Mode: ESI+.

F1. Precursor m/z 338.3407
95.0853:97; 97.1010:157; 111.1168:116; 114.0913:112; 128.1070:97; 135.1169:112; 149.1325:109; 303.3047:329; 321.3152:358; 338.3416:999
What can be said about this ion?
[M+H]+ of FA 22:1 amide, C22H43NO; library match, given at the level the spectrum supports. Observed at 826 s.
Annotated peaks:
- 338.3416: C22H44NO+ (precursor)
- 321.3152: C22H41O+ (loss of NH3)
- 303.3047: C22H39+ (loss of H2O + NH3)
- 149.1325: C11H17+ (loss of C11H27NO)
- 135.1169: C10H15+
- 128.1070: C7H14NO+
- 114.0913: C6H12NO+
- 111.1168: C8H15+
- 97.1010: C7H13+

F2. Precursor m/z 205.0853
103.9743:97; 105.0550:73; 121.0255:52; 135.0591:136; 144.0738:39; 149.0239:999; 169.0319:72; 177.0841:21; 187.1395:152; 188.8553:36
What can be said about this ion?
Ion formula probably C12H13O3+. (p = 0.90). Observed at 902 s.
Annotated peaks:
- 149.0239: C8H5O3+ (loss of C4H8)
- 105.0550: C4H9O3+ (loss of C8H4)

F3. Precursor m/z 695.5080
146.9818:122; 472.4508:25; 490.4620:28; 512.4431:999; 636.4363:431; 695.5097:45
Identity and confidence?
C37H73N2NaO6P+; most likely C37H73N2O6P as [M+Na]+. No structure assigned. (p = 0.99). Observed at 834 s.
Annotated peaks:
- 695.5097: C37H73N2NaO6P+ (precursor)
- 636.4363: C34H64NNaO6P+ (loss of C3H9N)
- 146.9818: C2H5NaO4P+

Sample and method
Sample origin: Homo sapiens
Acquired on: LTQ Velos ETD
Method: LC-MS/MS lipidomics positive mode
Material: blood plasma
Clinical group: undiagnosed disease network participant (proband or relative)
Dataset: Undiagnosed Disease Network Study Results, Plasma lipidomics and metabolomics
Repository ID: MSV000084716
